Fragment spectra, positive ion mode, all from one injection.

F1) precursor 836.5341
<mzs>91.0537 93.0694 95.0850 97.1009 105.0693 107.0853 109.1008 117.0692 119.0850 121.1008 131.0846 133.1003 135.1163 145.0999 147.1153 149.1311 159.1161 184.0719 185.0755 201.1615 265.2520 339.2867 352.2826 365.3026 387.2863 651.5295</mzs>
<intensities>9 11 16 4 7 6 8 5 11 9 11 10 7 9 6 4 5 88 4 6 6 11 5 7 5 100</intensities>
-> phosphatidylserine; PS 40:6; C46H78NO10P; [M+H]+. Sum composition; the individual chains are not resolved. Elutes at 45.3 min.
Peak formulas, by exact mass: 91.0537 C7H7+ | 93.0694 C7H9+ | 95.0850 C7H11+ | 97.1009 C7H13+ | 105.0693 C8H9+ | 107.0853 C8H11+ | 109.1008 C8H13+ | 117.0692 C9H9+ | 119.0850 C9H11+ | 121.1008 C9H13+ | 131.0846 C10H11+ | 133.1003 C10H13+ | 135.1163 C10H15+ | 145.0999 C11H13+ | 147.1153 C11H15+ | 149.1311 C11H17+ | 159.1161 C12H15+ | 265.2520 C18H33O+ | 339.2867 C21H39O3+ | 352.2826 C21H38NO3+ | 365.3026 C23H41O3+ | 387.2863 C25H39O3+

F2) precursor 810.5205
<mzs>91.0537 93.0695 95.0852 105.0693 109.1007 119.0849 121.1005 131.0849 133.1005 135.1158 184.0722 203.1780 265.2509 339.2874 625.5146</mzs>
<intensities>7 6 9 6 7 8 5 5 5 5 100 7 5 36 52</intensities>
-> Level 3: PS 38:5 | C44H76NO10P | [M+H]+. Only the total of carbons and double bonds is known. Elutes at 45.1 min.
Peak formulas, by exact mass: 91.0537 C7H7+ | 93.0695 C7H9+ | 95.0852 C7H11+ | 105.0693 C8H9+ | 109.1007 C8H13+ | 119.0849 C9H11+ | 121.1005 C9H13+ | 131.0849 C10H11+ | 133.1005 C10H13+ | 135.1158 C10H15+ | 203.1780 C15H23+ | 265.2509 C18H33O+ | 339.2874 C21H39O3+

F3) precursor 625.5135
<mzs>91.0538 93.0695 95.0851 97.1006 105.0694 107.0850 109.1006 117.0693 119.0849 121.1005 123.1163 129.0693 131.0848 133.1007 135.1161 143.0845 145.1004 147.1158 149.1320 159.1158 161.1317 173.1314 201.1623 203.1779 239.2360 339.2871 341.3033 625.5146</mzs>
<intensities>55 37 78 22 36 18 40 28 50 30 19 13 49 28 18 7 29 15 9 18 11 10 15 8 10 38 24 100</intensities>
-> C41H69O4+; most likely C41H70O5 as [M+H-H2O]+. No structure assigned. Class: Glycerolipids. Confidence 0.98. Elutes at 44.9 min.
Peak formulas, by exact mass: 91.0538 C7H7+ | 93.0695 C7H9+ | 95.0851 C7H11+ | 97.1006 C7H13+ | 105.0694 C8H9+ | 107.0850 C8H11+ | 109.1006 C8H13+ | 117.0693 C9H9+ | 119.0849 C9H11+ | 121.1005 C9H13+ | 123.1163 C9H15+ | 129.0693 C10H9+ | 131.0848 C10H11+ | 133.1007 C10H13+ | 135.1161 C10H15+ | 143.0845 C11H11+ | 145.1004 C11H13+ | 147.1158 C11H15+ | 149.1320 C11H17+ | 159.1158 C12H15+ | 161.1317 C12H17+ | 173.1314 C13H17+ | 201.1623 C15H21+ | 203.1779 C15H23+ | 239.2360 C16H31O+ | 339.2871 C21H39O3+ | 341.3033 C21H41O3+ | 625.5146 C41H69O4+ precursor

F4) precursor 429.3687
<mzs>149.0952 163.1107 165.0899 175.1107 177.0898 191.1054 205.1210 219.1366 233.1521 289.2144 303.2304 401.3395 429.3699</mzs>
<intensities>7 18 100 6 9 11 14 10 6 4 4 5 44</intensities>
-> Ion formula C29H49O2+; adduct and structure open. Class: Prenol lipids. Confidence 0.99. Elutes at 44.9 min.
Peak formulas, by exact mass: 149.0952 C10H13O+ | 163.1107 C11H15O+ | 165.0899 C10H13O2+ | 175.1107 C12H15O+ | 177.0898 C11H13O2+ | 191.1054 C12H15O2+ | 205.1210 C13H17O2+ | 219.1366 C14H19O2+ | 233.1521 C15H21O2+ | 289.2144 C19H29O2+ | 303.2304 C20H31O2+ | 401.3395 C27H45O2+ loss of C2H4 | 429.3699 C29H49O2+ precursor

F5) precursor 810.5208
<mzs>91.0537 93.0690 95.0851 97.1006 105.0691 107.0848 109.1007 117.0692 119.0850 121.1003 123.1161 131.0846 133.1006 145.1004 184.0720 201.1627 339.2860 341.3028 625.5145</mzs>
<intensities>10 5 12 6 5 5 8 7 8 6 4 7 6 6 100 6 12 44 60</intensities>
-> phosphatidylserine; PS 38:5; C44H76NO10P; [M+H]+. Only the total of carbons and double bonds is known. Elutes at 46.1 min.
Peak formulas, by exact mass: 91.0537 C7H7+ | 93.0690 C7H9+ | 95.0851 C7H11+ | 97.1006 C7H13+ | 105.0691 C8H9+ | 107.0848 C8H11+ | 109.1007 C8H13+ | 117.0692 C9H9+ | 119.0850 C9H11+ | 121.1003 C9H13+ | 123.1161 C9H15+ | 131.0846 C10H11+ | 133.1006 C10H13+ | 145.1004 C11H13+ | 201.1627 C15H21+ | 339.2860 C21H39O3+ | 341.3028 C21H41O3+

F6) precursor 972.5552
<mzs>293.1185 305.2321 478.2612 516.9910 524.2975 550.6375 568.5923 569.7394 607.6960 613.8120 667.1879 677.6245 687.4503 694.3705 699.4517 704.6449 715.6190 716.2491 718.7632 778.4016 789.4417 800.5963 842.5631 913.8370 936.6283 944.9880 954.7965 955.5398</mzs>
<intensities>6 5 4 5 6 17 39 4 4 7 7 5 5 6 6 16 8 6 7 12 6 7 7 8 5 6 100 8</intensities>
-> No annotation. Elutes at 46.4 min.

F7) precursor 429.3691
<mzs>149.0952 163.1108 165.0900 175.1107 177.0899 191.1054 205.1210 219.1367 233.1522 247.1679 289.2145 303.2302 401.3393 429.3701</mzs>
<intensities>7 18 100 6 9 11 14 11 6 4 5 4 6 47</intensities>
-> Ion formula C29H49O2+; adduct and structure open. Class: Prenol lipids. Confidence 0.99. Elutes at 46.0 min.
Peak formulas, by exact mass: 149.0952 C10H13O+ | 163.1108 C11H15O+ | 165.0900 C10H13O2+ | 175.1107 C12H15O+ | 177.0899 C11H13O2+ | 191.1054 C12H15O2+ | 205.1210 C13H17O2+ | 219.1367 C14H19O2+ | 233.1522 C15H21O2+ | 247.1679 C16H23O2+ | 289.2145 C19H29O2+ | 303.2302 C20H31O2+ | 401.3393 C27H45O2+ loss of C2H4 | 429.3701 C29H49O2+ precursor

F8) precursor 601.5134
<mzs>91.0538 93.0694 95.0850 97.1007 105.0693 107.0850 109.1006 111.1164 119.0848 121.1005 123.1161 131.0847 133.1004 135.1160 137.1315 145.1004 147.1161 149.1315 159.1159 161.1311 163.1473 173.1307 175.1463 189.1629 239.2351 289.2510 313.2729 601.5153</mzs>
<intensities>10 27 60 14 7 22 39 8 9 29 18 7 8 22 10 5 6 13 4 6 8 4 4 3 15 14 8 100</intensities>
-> C39H69O4+; most likely C39H70O5 as [M+H-H2O]+. No structure assigned. Class: Glycerolipids. Confidence 0.96. Elutes at 45.8 min.
Peak formulas, by exact mass: 91.0538 C7H7+ | 93.0694 C7H9+ | 95.0850 C7H11+ | 97.1007 C7H13+ | 105.0693 C8H9+ | 107.0850 C8H11+ | 109.1006 C8H13+ | 111.1164 C8H15+ | 119.0848 C9H11+ | 121.1005 C9H13+ | 123.1161 C9H15+ | 131.0847 C10H11+ | 133.1004 C10H13+ | 135.1160 C10H15+ | 137.1315 C10H17+ | 145.1004 C11H13+ | 147.1161 C11H15+ | 149.1315 C11H17+ | 159.1159 C12H15+ | 161.1311 C12H17+ | 163.1473 C12H19+ | 173.1307 C13H17+ | 175.1463 C13H19+ | 189.1629 C14H21+ | 239.2351 C16H31O+ | 289.2510 C20H33O+ | 313.2729 C19H37O3+ | 601.5153 C39H69O4+ precursor

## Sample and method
Source: Mus musculus
Preparation in this study: Modified Folch chloroform-methanol-water extraction; lipid layer in methanol; nanoUPLC HSS T3 column, 90 min gradient; Velos Orbitrap, HCD and CID, positive mode.
Strain: C57BL/6J
Method: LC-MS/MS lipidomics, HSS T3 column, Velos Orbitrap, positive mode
Material: lung
Title: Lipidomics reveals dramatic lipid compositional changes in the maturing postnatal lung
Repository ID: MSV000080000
